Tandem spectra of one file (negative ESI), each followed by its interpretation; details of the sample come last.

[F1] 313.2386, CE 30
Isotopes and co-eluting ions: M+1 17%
{"MZ": [75.0086,99.0812,100.0337,118.9921,125.0969,127.1126,129.0920,139.1126,148.8314,155.1077,157.0871,168.0501,171.1024,183.1389,185.1181,195.1393,201.1133,251.2388,255.2332,277.2172,295.2285,311.2227,313.2387], "abundance": [29,4,2,2,4,3,18,2,9,4,3,2,12,38,3,5,46,2,29,12,20,4,100], "assignment": ["C2H3O3-","C6H11O-","","","C8H13O-","C8H15O-","C7H13O2-","C9H15O-","","C9H15O2-","C8H13O3-","","C9H15O3-","C11H19O2-","C10H17O3-","C12H19O2-","C10H17O4-","C17H31O- (CH2O3 lost)","C16H31O2- (C2H2O2 lost)","C18H29O2- (2 H2O lost)","C18H31O3- (H2O lost)","","C18H33O4- (precursor)"]}
Identity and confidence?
Ion formula C18H33O4-; adduct and structure open. Likely class: Fatty Acyls. It comes off at 893 s.

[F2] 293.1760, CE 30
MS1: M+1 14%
{"MZ": [89.0240,192.1158,218.0946,220.1469,221.1547,236.1054], "abundance": [1,5,2,44,100,67], "assignment": ["","","","C14H20O2-•","C14H21O2- (C3H4O2 lost)","C13H16O4-•"]}
What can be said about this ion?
Ion C17H25O4-, likely [M-H]- of C17H26O4; structure open. It comes off at 894 s.
Candidates for C17H26O4 [M-H]-, with the chance of each: CC(C)(C)C1=CC(O)(CCC(=O)O)C=C(C(C)(C)C)C1=O (0.36); CCOC(=O)C1=CC(O)(C(C)(C)C)C(=O)C(C(C)(C)C)=C1 (0.04); (3,5-ditert-butyl-4-hydroxyphenyl) 3-hydroxypropanoate, CC(C)(C)c1cc(OC(=O)CCO)cc(C(C)(C)C)c1O (0.04); not listed (0.56)

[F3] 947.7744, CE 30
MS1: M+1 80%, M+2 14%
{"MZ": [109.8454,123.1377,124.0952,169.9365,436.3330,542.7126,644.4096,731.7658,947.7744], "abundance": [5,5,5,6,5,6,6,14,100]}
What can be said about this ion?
Unassigned. It comes off at 895 s.

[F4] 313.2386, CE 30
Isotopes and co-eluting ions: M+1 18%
{"MZ": [75.0086,99.0810,106.9594,125.0969,127.0764,127.1124,129.0921,148.8308,148.8370,154.0973,155.1075,165.0921,171.1026,183.1390,185.1177,195.1383,199.1338,201.1132,251.2381,255.2333,272.7539,277.2174,295.2280,311.2238,313.2385], "abundance": [33,6,2,2,4,3,18,7,3,2,5,2,13,34,2,6,3,50,3,27,2,13,22,2,100], "assignment": ["C2H3O3-","C6H11O-","","C8H13O-","C7H11O2-","C8H15O-","C7H13O2-","","","","C9H15O2-","C10H13O2-","C9H15O3-","C11H19O2-","C10H17O3-","C12H19O2-","C11H19O3-","C10H17O4-","C17H31O- (CH2O3 lost)","C16H31O2- (C2H2O2 lost)","","C18H29O2- (2 H2O lost)","C18H31O3- (H2O lost)","","C18H33O4- (precursor)"]}
What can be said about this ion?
Ion formula C18H33O4-; adduct and structure open. Likely class: Fatty Acyls. It comes off at 898 s.

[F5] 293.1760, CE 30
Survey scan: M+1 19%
{"MZ": [89.0240,192.1155,218.0944,220.1469,221.1547,236.1054,293.1770], "abundance": [1,5,2,43,100,60,1], "assignment": ["","","","C14H20O2-•","C14H21O2- (C3H4O2 lost)","C13H16O4-•","C17H25O4- (precursor)"]}
What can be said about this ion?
Ion C17H25O4-, likely [M-H]- of C17H26O4; structure open. It comes off at 898 s.
Candidates for C17H26O4 [M-H]-, with the chance of each: CC(C)(C)C1=CC(O)(CCC(=O)O)C=C(C(C)(C)C)C1=O (0.36); CCOC(=O)C1=CC(O)(C(C)(C)C)C(=O)C(C(C)(C)C)=C1 (0.04); (3,5-ditert-butyl-4-hydroxyphenyl) 3-hydroxypropanoate, CC(C)(C)c1cc(OC(=O)CCO)cc(C(C)(C)C)c1O (0.04); not listed (0.56)

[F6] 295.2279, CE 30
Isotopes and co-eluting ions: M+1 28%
{"MZ": [123.8402,126.9048,130.9834,148.8340,155.1438,158.9783,171.1025,181.0618,183.1393,195.1387,221.1533,222.1543,223.1610,233.7526,237.1091,238.1113,251.1648,251.2013,251.2383,277.2175,295.2279], "abundance": [2,2,5,7,2,6,8,2,2,7,6,6,14,2,6,9,2,4,6,21,100], "assignment": ["","","","","C10H19O-","","C9H15O3-","","C11H19O2-","C12H19O2-","C14H21O2- (C4H10O lost)","","","","","","C15H23O3- (C3H8 lost)","C16H27O2- (C2H4O lost)","C17H31O- (CO2 lost)","C18H29O2- (H2O lost)","C18H31O3- (precursor)"]}
What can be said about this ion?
Ion formula C18H31O3-; adduct and structure open. Likely class: Fatty Acyls. It comes off at 900 s.

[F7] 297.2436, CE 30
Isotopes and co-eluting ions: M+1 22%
{"MZ": [148.8338,171.1027,253.2544,253.8163,279.2330,297.2437], "abundance": [13,5,4,4,19,100], "assignment": ["","C9H15O3-","C17H33O- (CO2 lost)","","C18H31O2- (H2O lost)","C18H33O3- (precursor)"]}
Which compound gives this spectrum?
Ion formula C18H33O3-; adduct and structure open. Likely class: Fatty Acyls. It comes off at 902 s.

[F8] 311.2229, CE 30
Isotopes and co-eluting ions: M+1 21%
{"MZ": [139.1124,139.8152,149.0968,171.1023,174.9555,218.8945,293.2119,311.2231], "abundance": [27,19,37,56,28,17,81,100], "assignment": ["C9H15O-","","C10H13O-","C9H15O3-","","","C18H29O3- (H2O lost)","C18H31O4- (precursor)"]}
Which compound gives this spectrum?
Ion formula C18H31O4-; adduct and structure open. It comes off at 902 s.

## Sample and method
Sample origin: Helicoverpa armigera
Acquired on: Thermo Fusion Tribrid Orbitrap
Study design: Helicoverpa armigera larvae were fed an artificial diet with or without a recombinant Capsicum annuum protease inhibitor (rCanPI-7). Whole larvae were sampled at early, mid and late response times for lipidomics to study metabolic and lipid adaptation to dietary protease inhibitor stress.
Method: negative mode
Medium: artificial diet
Time: late response (48 h)
Material: whole larvae
Treatment: artificial diet with rCanPI-7 protease inhibitor
Title: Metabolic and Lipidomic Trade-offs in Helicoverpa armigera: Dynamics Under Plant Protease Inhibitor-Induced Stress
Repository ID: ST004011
